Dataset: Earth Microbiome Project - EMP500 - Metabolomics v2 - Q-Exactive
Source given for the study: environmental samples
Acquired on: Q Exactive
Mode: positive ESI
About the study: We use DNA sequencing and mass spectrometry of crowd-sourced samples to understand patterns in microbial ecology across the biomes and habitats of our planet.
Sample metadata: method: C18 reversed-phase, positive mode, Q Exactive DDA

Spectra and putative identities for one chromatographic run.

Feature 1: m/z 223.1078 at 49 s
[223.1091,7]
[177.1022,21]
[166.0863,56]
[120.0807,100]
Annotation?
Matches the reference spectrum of Glycyl-L-phenylalanine. Formula C11H14N2O3, ion [M+H]+, structure NCC(=O)NC(Cc1ccccc1)C(=O)O. Class: Organic acids and derivatives / Carboxylic acids and derivatives.
Assigned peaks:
120.0807 C8H10N+ phenylalanine immonium
166.0863 C9H12NO2+ (*NC(Cc1ccccc1)C(=O)O)
177.1022 C10H13N2O+ loss of CH2O2
223.1091 precursor

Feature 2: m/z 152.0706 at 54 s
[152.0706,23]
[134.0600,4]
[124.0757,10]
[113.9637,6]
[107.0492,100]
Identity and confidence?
Composition C8H10NO2+; not identified further.
Assigned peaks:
107.0492 C7H7O+ loss of CH3NO
124.0757 C7H10NO+ loss of CO
134.0600 C8H8NO+ loss of H2O
152.0706 precursor

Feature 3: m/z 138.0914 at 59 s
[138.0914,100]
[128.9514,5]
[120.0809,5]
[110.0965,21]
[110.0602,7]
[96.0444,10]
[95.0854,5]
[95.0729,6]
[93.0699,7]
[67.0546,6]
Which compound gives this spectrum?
Composition C8H12NO+; not identified further.
Assigned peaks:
67.0546 C5H7+ loss of C3H5NO
93.0699 C7H9+ loss of CH3NO
95.0854 C7H11+ loss of HNCO
96.0444 C5H6NO+ loss of C3H6
110.0602 C6H8NO+ loss of C2H4
110.0965 C7H12N+ loss of CO
120.0809 C8H10N+ loss of H2O
138.0914 precursor

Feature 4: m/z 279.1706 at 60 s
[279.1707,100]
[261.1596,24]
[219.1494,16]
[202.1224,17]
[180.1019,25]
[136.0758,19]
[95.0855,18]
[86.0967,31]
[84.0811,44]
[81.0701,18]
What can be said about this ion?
Composition C15H23N2O3+; not identified further.
Assigned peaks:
81.0701 C6H9+ loss of C9H14N2O3
84.0811 C5H10N+ loss of C10H13NO3
86.0967 C5H12N+ loss of C10H11NO3
95.0855 C7H11+ loss of C8H12N2O3
136.0758 C8H10NO+ loss of C7H13NO2
180.1019 C10H14NO2+ loss of C5H9NO
202.1224 C13H16NO+ loss of C2H7NO2
219.1494 C13H19N2O+ loss of C2H4O2
261.1596 C15H21N2O2+ loss of H2O
279.1707 precursor

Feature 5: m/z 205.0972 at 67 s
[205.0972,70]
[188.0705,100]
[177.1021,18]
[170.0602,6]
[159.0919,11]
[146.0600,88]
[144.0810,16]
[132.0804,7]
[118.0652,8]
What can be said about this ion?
Neutral formula C11H12N2O2 ([M+H]+); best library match Tryptophan, SMILES NC(Cc1c[nH]c2ccccc12)C(=O)O. The isomer O=C(O)CNCc1c[nH]c2ccccc12 fits about as well.
Assigned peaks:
118.0652 C8H8N+ loss of C3H5NO2
132.0804 C9H10N+ loss of C2H3NO2
144.0810 C10H10N+ loss of CH3NO2
146.0600 C9H8NO+ loss of C2H5NO
159.0919 C10H11N2+ loss of CH2O2
170.0602 C11H8NO+ loss of H2O + NH3
188.0705 C11H10NO2+ loss of NH3
205.0972 precursor

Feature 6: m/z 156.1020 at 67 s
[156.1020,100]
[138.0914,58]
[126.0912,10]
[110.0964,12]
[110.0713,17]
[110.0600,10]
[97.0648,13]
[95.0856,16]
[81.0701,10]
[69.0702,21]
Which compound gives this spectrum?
Composition C8H14NO2+; not identified further.
Assigned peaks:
69.0702 C5H9+ loss of C3H5NO2
81.0701 C6H9+ loss of C2H5NO2
95.0856 C7H11+ loss of CH3NO2
97.0648 C6H9O+ loss of C2H5NO
110.0600 C6H8NO+ loss of C2H6O
110.0964 C7H12N+ loss of CH2O2
126.0912 C7H12NO+ loss of CH2O
138.0914 C8H12NO+ loss of H2O
156.1020 precursor

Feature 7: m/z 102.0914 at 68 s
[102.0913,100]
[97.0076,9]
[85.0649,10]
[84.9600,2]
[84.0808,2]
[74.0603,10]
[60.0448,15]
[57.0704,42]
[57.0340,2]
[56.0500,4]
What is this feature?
Composition C5H12NO+; not identified further.
Assigned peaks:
56.0500 C3H6N+ loss of C2H6O
57.0340 C3H5O+ loss of C2H7N
57.0704 C4H9+ loss of CH3NO
60.0448 C2H6NO+ loss of C3H6
74.0603 C3H8NO+ loss of C2H4
84.0808 C5H10N+ loss of H2O
85.0649 C5H9O+ loss of NH3
102.0913 precursor

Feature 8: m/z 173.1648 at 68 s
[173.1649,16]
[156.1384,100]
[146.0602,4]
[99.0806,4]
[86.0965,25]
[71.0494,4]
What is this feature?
Ion C9H21N2O+, likely [M+H]+ of C9H20N2O; structure open.
Assigned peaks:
71.0494 C4H7O+ loss of C5H14N2
86.0965 C5H12N+ loss of C4H9NO
99.0806 C6H11O+ loss of C3H10N2
156.1384 C9H18NO+ loss of NH3
173.1649 precursor

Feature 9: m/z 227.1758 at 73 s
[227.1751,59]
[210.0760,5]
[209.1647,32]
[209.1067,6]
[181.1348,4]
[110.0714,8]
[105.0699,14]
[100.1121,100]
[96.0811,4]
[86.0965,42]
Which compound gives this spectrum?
Composition C12H23N2O2+; not identified further.
Assigned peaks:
86.0965 C5H12N+ loss of C7H11NO2
96.0811 C6H10N+ loss of C6H13NO2
100.1121 C6H14N+ loss of C6H9NO2
105.0699 C8H9+ loss of C4H14N2O2
209.1647 C12H21N2O+ loss of H2O
227.1751 precursor

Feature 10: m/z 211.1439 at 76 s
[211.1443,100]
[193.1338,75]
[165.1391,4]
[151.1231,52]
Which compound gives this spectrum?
Ion C11H19N2O2+, likely [M+H]+ of C11H18N2O2; structure open.
Assigned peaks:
151.1231 C9H15N2+ loss of C2H4O2
165.1391 C10H17N2+ loss of CH2O2
193.1338 C11H17N2O+ loss of H2O
211.1443 precursor

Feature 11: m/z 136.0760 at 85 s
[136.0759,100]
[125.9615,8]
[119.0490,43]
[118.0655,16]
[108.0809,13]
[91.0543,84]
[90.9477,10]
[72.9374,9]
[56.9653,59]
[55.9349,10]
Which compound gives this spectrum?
Composition C8H10NO+; not identified further.
Assigned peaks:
91.0543 C7H7+ loss of CH3NO
108.0809 C7H10N+ loss of CO
118.0655 C8H8N+ loss of H2O
119.0490 C8H7O+ loss of NH3
136.0759 precursor

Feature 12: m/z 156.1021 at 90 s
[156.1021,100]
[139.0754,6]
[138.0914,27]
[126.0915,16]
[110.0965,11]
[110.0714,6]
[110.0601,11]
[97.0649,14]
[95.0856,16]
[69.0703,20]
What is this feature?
Composition C8H14NO2+; not identified further.
Assigned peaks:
69.0703 C5H9+ loss of C3H5NO2
95.0856 C7H11+ loss of CH3NO2
97.0649 C6H9O+ loss of C2H5NO
110.0601 C6H8NO+ loss of C2H6O
110.0965 C7H12N+ loss of CH2O2
126.0915 C7H12NO+ loss of CH2O
138.0914 C8H12NO+ loss of H2O
139.0754 C8H11O2+ loss of NH3
156.1021 precursor

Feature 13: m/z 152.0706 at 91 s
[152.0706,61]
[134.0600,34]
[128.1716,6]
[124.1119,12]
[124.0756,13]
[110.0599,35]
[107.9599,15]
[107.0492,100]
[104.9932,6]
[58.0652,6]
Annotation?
Composition C8H10NO2+; not identified further.
Assigned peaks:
107.0492 C7H7O+ loss of CH3NO
110.0599 C6H8NO+ loss of C2H2O
124.0756 C7H10NO+ loss of CO
134.0600 C8H8NO+ loss of H2O
152.0706 precursor

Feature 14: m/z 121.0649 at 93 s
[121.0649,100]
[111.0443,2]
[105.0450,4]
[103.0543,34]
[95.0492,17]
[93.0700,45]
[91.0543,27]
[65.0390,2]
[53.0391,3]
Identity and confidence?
Composition C8H9O+; not identified further.
Assigned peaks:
53.0391 C4H5+ loss of C4H4O
65.0390 C5H5+ loss of C3H4O
91.0543 C7H7+ loss of CH2O
93.0700 C7H9+ loss of CO
95.0492 C6H7O+ loss of C2H2
103.0543 C8H7+ loss of H2O
121.0649 precursor

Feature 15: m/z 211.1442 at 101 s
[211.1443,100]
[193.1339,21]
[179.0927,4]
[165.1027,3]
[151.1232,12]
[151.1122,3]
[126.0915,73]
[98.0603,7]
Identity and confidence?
Ion C11H19N2O2+, likely [M+H]+ of C11H18N2O2; structure open. Likely class: Pyrrolidines.
Assigned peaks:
98.0603 C5H8NO+ loss of C6H11NO
126.0915 C7H12NO+ loss of C4H7NO
151.1122 C10H15O+ loss of CH4N2O
151.1232 C9H15N2+ loss of C2H4O2
165.1027 C9H13N2O+ loss of C2H6O
193.1339 C11H17N2O+ loss of H2O
211.1443 precursor
Ranked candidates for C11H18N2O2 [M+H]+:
43% 1-[3-(2-oxopyrrolidin-1-yl)propyl]pyrrolidin-2-one, O=C1CCCN1CCCN1CCCC1=O
4% 2-methyl-N-[3-(2-oxopyrrolidin-1-yl)propyl]prop-2-enamide, C=C(C)C(=O)NCCCN1CCCC1=O
53% not listed

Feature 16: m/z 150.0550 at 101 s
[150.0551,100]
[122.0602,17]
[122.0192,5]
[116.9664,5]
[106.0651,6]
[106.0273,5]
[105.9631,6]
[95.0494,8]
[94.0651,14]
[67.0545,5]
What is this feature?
Composition C8H8NO2+; not identified further. Likely class: Pyridines and derivatives.
Assigned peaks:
67.0545 C5H7+ loss of C3HNO2
94.0651 C6H8N+ loss of C2O2
95.0494 C6H7O+ loss of C2HNO
106.0651 C7H8N+ loss of CO2
122.0602 C7H8NO+ loss of CO
150.0551 precursor
Ranked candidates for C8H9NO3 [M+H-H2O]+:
30% Pyridoxal, Cc1ncc(CO)c(C=O)c1O
70% not listed

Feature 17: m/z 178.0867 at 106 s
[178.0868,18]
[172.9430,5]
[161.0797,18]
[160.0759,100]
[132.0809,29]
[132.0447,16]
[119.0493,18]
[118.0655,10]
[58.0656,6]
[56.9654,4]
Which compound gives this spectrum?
Ion C10H12NO2+, likely [M+H]+ of C10H11NO2; structure open.
Assigned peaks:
58.0656 C3H8N+ loss of C7H4O2
118.0655 C8H8N+ loss of C2H4O2
119.0493 C8H7O+ loss of C2H5NO
132.0447 C8H6NO+ loss of C2H6O
132.0809 C9H10N+ loss of CH2O2
160.0759 C10H10NO+ loss of H2O
178.0868 precursor
Ranked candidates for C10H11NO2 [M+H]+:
6% 3-(2-hydroxyethyl)-1,3-dihydroindol-2-one, O=C1Nc2ccccc2C1CCO
6% 3-hydroxy-1,3,4,5-tetrahydro-1-benzazepin-2-one, O=C1Nc2ccccc2CCC1O
4% 3a-Hydroxyfuroindoline, OC12CCOC1Nc1ccccc12
3% CC1c2ccccc2NC(=O)C1O (in silico)
81% not listed

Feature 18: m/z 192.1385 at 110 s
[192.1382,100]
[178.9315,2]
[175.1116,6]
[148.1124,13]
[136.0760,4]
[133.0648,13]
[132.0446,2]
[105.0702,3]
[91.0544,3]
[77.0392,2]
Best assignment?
Ion C12H18NO+, likely [M+H]+ of C12H17NO; structure open.
Assigned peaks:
77.0392 C6H5+ loss of C6H13NO
91.0544 C7H7+ loss of C5H11NO
105.0702 C8H9+ loss of C4H9NO
133.0648 C9H9O+ loss of C3H9N
136.0760 C8H10NO+ loss of C4H8
148.1124 C10H14N+ loss of C2H4O
175.1116 C12H15O+ loss of NH3
192.1382 precursor
Ranked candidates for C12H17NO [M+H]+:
11% N-(2-methylpropyl)-2-phenylacetamide, CC(C)CNC(=O)Cc1ccccc1
89% not listed

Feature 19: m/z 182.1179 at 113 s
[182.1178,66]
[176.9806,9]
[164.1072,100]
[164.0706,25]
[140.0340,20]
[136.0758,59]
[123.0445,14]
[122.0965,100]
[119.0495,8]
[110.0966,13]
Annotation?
Ion C10H16NO2+, likely [M+H]+ of C10H15NO2; structure open.
Assigned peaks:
110.0966 C7H12N+ loss of C3H4O2
119.0495 C8H7O+ loss of C2H9NO
122.0965 C8H12N+ loss of C2H4O2
123.0445 C7H7O2+ loss of C3H9N
136.0758 C8H10NO+ loss of C2H6O
164.1072 C10H14NO+ loss of H2O
182.1178 precursor

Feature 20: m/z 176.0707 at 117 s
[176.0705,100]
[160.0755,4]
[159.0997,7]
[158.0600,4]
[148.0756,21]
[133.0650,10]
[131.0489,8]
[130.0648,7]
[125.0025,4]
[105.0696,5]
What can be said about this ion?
Composition C10H10NO2+; not identified further.
Assigned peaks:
105.0696 C8H9+ loss of C2HNO2
130.0648 C9H8N+ loss of CH2O2
131.0489 C9H7O+ loss of CH3NO
133.0650 C9H9O+ loss of HNCO
148.0756 C9H10NO+ loss of CO
158.0600 C10H8NO+ loss of H2O
176.0705 precursor

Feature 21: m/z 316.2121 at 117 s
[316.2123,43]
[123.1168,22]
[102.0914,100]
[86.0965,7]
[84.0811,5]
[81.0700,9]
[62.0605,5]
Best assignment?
Ion C16H30NO5+, likely [M+H]+ of C16H29NO5; structure open. Likely class: Fatty Acyls.
Assigned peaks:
62.0605 C2H8NO+
81.0700 C6H9+
84.0811 C5H10N+
86.0965 C5H12N+
102.0914 C5H12NO+
123.1168 C9H15+ loss of C7H15NO5
316.2123 precursor
Ranked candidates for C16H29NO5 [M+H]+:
10% COC(=O)CCC(=O)OCCN1C(C)(C)CC(O)CC1(C)C
4% CC1(C)CC(OC(=O)CCCC(=O)O)CC(C)(C)N1CCO (in silico)
4% COC(=O)CCC(=O)OC1CC(C)(C)N(CCO)C(C)(C)C1 (in silico)
82% not listed

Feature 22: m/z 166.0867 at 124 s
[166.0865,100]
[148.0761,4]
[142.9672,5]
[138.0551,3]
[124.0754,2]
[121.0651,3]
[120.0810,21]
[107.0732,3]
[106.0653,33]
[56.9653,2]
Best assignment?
Ion C9H12NO2+, likely [M+H]+ of C9H11NO2; structure open.
Assigned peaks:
106.0653 C7H8N+ loss of C2H4O2
120.0810 C8H10N+ loss of CH2O2
121.0651 C8H9O+ loss of CH3NO
124.0754 C7H10NO+ loss of C2H2O
138.0551 C7H8NO2+ loss of C2H4
148.0761 C9H10NO+ loss of H2O
166.0865 precursor
Ranked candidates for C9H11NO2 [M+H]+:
42% 3-(4-Aminophenyl)propionic acid, Nc1ccc(CCC(=O)O)cc1
3% 3-(3-aminophenyl)propanoic acid, Nc1cccc(CCC(=O)O)c1
55% not listed

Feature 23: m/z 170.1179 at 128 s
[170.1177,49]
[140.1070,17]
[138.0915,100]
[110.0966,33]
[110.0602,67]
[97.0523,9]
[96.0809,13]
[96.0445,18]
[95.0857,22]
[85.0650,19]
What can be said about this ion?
Composition C9H16NO2+; not identified further.
Assigned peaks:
85.0650 C5H9O+ loss of C4H7NO
95.0857 C7H11+ loss of C2H5NO2
96.0445 C5H6NO+ loss of C4H10O
96.0809 C6H10N+ loss of C3H6O2
110.0602 C6H8NO+ loss of C3H8O
110.0966 C7H12N+ loss of C2H4O2
138.0915 C8H12NO+ loss of CH4O
140.1070 C8H14NO+ loss of CH2O
170.1177 precursor

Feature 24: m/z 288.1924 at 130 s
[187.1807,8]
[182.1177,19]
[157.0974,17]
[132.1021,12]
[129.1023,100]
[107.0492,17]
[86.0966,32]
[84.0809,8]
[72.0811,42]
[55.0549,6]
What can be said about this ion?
Ion C13H26N3O4+, likely [M+H]+ of C13H25N3O4; structure open. Likely class: Carboxylic acids and derivatives.
Assigned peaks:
55.0549 C4H7+
72.0811 C4H10N+
84.0809 C5H10N+
86.0966 C5H12N+
107.0492 C7H7O+ loss of C6H19N3O3
129.1023 C6H13N2O+ loss of C7H13NO3
132.1021 C6H14NO2+ loss of C7H12N2O2
157.0974 C7H13N2O2+ loss of C6H13NO2
182.1177 C10H16NO2+ loss of C3H10N2O2
187.1807 C10H23N2O+ loss of C3H3NO3
Ranked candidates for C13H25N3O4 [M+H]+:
32% Gly-Val-Leu, CC(C)CC(NC(=O)C(NC(=O)CN)C(C)C)C(=O)O
7% Gly-Val-Ile, CCC(C)C(NC(=O)C(NC(=O)CN)C(C)C)C(=O)O
61% not listed

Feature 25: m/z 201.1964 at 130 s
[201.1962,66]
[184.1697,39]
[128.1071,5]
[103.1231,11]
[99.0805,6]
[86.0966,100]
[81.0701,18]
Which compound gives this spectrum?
Level 2: C11H24N2O | [M+H]+ | CCCCCC(=O)NCCCCCN No standard was run, so an isomer is possible.
Assigned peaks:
81.0701 C6H9+ loss of C5H16N2O
86.0966 C5H12N+ (*CCCCCN)
99.0805 C6H11O+ (*C(=O)CCCCC)
103.1231 C5H15N2+ (*NCCCCCN)
128.1071 C7H14NO+ (*CNC(=O)CCCCC)
184.1697 C11H22NO+ loss of NH3
201.1962 precursor

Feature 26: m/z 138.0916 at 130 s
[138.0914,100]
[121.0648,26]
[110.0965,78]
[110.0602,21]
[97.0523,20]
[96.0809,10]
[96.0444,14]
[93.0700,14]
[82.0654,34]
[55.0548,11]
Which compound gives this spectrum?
Ion formula probably C8H12NO+.
Assigned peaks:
55.0548 C4H7+ loss of C4H5NO
82.0654 C5H8N+ loss of C3H4O
93.0700 C7H9+ loss of CH3NO
96.0444 C5H6NO+ loss of C3H6
96.0809 C6H10N+ loss of C2H2O
110.0602 C6H8NO+ loss of C2H4
110.0965 C7H12N+ loss of CO
121.0648 C8H9O+ loss of NH3
138.0914 precursor

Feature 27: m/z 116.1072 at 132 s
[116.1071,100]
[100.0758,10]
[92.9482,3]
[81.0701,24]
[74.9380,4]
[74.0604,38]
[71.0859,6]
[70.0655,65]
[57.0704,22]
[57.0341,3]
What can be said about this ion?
Composition C6H14NO+; not identified further.
Assigned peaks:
57.0341 C3H5O+ loss of C3H9N
57.0704 C4H9+ loss of C2H5NO
70.0655 C4H8N+ loss of C2H6O
71.0859 C5H11+ loss of CH3NO
74.0604 C3H8NO+ loss of C3H6
81.0701 C6H9+ loss of H2O + NH3
100.0758 C5H10NO+ loss of CH4
116.1071 precursor

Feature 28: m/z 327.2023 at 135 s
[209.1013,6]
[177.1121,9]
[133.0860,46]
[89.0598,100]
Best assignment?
Best structure, with high confidence: heptaethylene glycol, OCCOCCOCCOCCOCCOCCOCCO (C14H30O8, [M+H]+).
Assigned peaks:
89.0598 C4H9O2+ (*CCOCCO)
133.0860 C6H13O3+ (*CCOCCOCCO)
177.1121 C8H17O4+ (*CCOCCOCCOCCO)
209.1013 C8H17O6+ loss of C6H14O2
Ranked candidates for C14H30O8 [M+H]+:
94% heptaethylene glycol, OCCOCCOCCOCCOCCOCCOCCO
6% not listed

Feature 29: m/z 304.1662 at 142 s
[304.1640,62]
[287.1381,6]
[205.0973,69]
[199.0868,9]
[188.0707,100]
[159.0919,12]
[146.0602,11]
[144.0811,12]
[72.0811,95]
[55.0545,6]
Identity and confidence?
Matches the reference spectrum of Val-trp. Formula C16H21N3O3, ion [M+H]+, structure CC(C)C(N)C(=O)NC(Cc1c[nH]c2ccccc12)C(=O)O.
Assigned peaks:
55.0545 C4H7+
72.0811 C4H10N+ valine immonium
144.0811 C10H10N+ loss of C6H12N2O3
146.0602 C9H8NO+ loss of C7H14N2O2
159.0919 C10H11N2+ tryptophan immonium
188.0707 C11H10NO2+ (*C(Cc1c[nH]c2ccccc12)C(=O)O)
205.0973 C11H13N2O2+ (*NC(Cc1c[nH]c2ccccc12)C(=O)O)
304.1640 precursor

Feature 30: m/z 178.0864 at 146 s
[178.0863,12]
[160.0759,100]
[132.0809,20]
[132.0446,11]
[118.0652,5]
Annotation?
Ion C10H12NO2+, likely [M+H]+ of C10H11NO2; structure open.
Assigned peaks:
118.0652 C8H8N+ loss of C2H4O2
132.0446 C8H6NO+ loss of C2H6O
132.0809 C9H10N+ loss of CH2O2
160.0759 C10H10NO+ loss of H2O
178.0863 precursor
Ranked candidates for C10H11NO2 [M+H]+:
6% 3-(2-hydroxyethyl)-1,3-dihydroindol-2-one, O=C1Nc2ccccc2C1CCO
6% 3-hydroxy-1,3,4,5-tetrahydro-1-benzazepin-2-one, O=C1Nc2ccccc2CCC1O
4% 3a-Hydroxyfuroindoline, OC12CCOC1Nc1ccccc12
3% CC1c2ccccc2NC(=O)C1O (in silico)
81% not listed

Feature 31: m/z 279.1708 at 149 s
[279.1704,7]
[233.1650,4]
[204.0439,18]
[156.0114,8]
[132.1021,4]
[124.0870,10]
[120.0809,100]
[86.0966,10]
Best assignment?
Ion C15H23N2O3+, likely [M+H]+ of C15H22N2O3; structure open. Likely class: Carboxylic acids and derivatives.
Assigned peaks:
86.0966 C5H12N+ loss of C10H11NO3
120.0809 C8H10N+ loss of C7H13NO3
132.1021 C6H14NO2+ loss of C9H9NO
233.1650 C14H21N2O+ loss of CH2O2
279.1704 precursor
Ranked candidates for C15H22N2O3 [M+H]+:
6% H-Phe-Leu-OH, CC(C)CC(NC(=O)C(N)Cc1ccccc1)C(=O)O
4% Phenylalanylisoleucine, CCC(C)C(NC(=O)C(N)Cc1ccccc1)C(=O)O
90% not listed

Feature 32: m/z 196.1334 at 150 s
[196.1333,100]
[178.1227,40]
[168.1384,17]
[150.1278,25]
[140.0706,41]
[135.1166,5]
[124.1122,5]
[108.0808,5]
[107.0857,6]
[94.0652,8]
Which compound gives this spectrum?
Composition C11H18NO2+; not identified further.
Assigned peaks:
94.0652 C6H8N+ loss of C5H10O2
107.0857 C8H11+ loss of C3H7NO2
108.0808 C7H10N+ loss of C4H8O2
124.1122 C8H14N+ loss of C3H4O2
135.1166 C10H15+ loss of CH3NO2
140.0706 C7H10NO2+ loss of C4H8
150.1278 C10H16N+ loss of CH2O2
168.1384 C10H18NO+ loss of CO
178.1227 C11H16NO+ loss of H2O
196.1333 precursor

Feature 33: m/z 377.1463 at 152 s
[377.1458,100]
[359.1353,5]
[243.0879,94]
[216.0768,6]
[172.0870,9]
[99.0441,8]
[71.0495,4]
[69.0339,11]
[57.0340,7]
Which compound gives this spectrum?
[M+H]+, C17H20N4O6, Cc1cc2nc3c(=O)[nH]c(=O)nc-3n(CC(O)C(O)C(O)CO)c2cc1C, Riboflavin [level 2]. (Pteridines and derivatives).
Assigned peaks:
57.0340 C3H5O+
69.0339 C4H5O+
71.0495 C4H7O+
99.0441 C5H7O2+
172.0870 C10H10N3+
216.0768 C11H10N3O2+ loss of C6H11NO4
243.0879 C12H11N4O2+ (*n1c2nc(=O)[nH]c(=O)c-2nc2cc(C)c(C)cc21)
359.1353 C17H19N4O5+ loss of H2O
377.1458 precursor

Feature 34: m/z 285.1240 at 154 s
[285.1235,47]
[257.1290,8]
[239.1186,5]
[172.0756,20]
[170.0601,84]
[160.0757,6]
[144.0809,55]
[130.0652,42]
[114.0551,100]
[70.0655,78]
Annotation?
Composition C16H17N2O3+; not identified further. Likely class: Carboxylic acids and derivatives.
Assigned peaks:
70.0655 C4H8N+
114.0551 C5H8NO2+ loss of C11H9NO
130.0652 C9H8N+ loss of C7H9NO3
144.0809 C10H10N+ loss of C6H7NO3
160.0757 C10H10NO+ loss of C6H7NO2
170.0601 C11H8NO+ loss of C5H9NO2
172.0756 C11H10NO+ loss of C5H7NO2
239.1186 C15H15N2O+ loss of CH2O2
257.1290 C15H17N2O2+ loss of CO
285.1235 precursor
Ranked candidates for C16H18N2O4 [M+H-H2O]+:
13% O=C(O)C1CCCN1C(=O)C(O)Cc1c[nH]c2ccccc12 (in silico)
87% not listed

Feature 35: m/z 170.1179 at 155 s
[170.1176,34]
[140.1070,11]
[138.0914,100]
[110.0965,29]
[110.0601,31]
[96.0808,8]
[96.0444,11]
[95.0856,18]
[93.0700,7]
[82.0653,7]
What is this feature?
Composition C9H16NO2+; not identified further.
Assigned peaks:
82.0653 C5H8N+ loss of C4H8O2
93.0700 C7H9+ loss of C2H7NO2
95.0856 C7H11+ loss of C2H5NO2
96.0444 C5H6NO+ loss of C4H10O
96.0808 C6H10N+ loss of C3H6O2
110.0601 C6H8NO+ loss of C3H8O
110.0965 C7H12N+ loss of C2H4O2
138.0914 C8H12NO+ loss of CH4O
140.1070 C8H14NO+ loss of CH2O
170.1176 precursor

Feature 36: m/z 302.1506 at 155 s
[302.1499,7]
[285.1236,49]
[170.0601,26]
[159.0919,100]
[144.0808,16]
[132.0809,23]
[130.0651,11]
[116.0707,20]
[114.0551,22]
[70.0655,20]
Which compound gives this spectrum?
C16H19N3O3, [M+H]+: trp-pro or an isomer (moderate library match). NC(Cc1c[nH]c2ccccc12)C(=O)N1CCCC1C(=O)O.
Assigned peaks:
132.0809 C9H10N+ loss of C7H10N2O3
144.0808 C10H10N+ loss of C6H10N2O3
159.0919 C10H11N2+ loss of C6H9NO3
170.0601 C11H8NO+ loss of C5H12N2O2
285.1236 C16H17N2O3+ loss of NH3
302.1499 precursor

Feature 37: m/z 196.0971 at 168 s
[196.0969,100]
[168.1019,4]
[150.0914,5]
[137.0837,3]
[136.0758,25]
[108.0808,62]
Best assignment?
Ion C10H14NO3+, likely [M+H]+ of C10H13NO3; structure open.
Assigned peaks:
108.0808 C7H10N+ loss of C3H4O3
136.0758 C8H10NO+ loss of C2H4O2
150.0914 C9H12NO+ loss of CH2O2
168.1019 C9H14NO2+ loss of CO
196.0969 precursor
Ranked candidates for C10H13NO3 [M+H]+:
47% 3-(5-formyl-2,4-dimethyl-1H-pyrrol-3-yl)propanoic acid, Cc1[nH]c(C=O)c(C)c1CCC(=O)O
4% 3-(2-formyl-4,5-dimethyl-1H-pyrrol-3-yl)propanoic acid, Cc1[nH]c(C=O)c(CCC(=O)O)c1C
3% 3-(4-ethyl-5-formyl-1H-pyrrol-3-yl)propanoic acid, CCc1c(CCC(=O)O)c[nH]c1C=O
3% 3-(3-formyl-2,4-dimethylpyrrol-1-yl)propanoic acid, Cc1cn(CCC(=O)O)c(C)c1C=O
43% not listed

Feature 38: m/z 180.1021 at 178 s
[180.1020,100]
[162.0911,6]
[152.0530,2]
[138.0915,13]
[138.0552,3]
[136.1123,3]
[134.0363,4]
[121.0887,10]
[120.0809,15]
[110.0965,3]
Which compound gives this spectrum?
Composition C10H14NO2+; not identified further.
Assigned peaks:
110.0965 C7H12N+ loss of C3H2O2
120.0809 C8H10N+ loss of C2H4O2
134.0363 C8H6O2+•
136.1123 C9H14N+ loss of CO2
138.0552 C7H8NO2+ loss of C3H6
138.0915 C8H12NO+ loss of C2H2O
162.0911 C10H12NO+ loss of H2O
180.1020 precursor
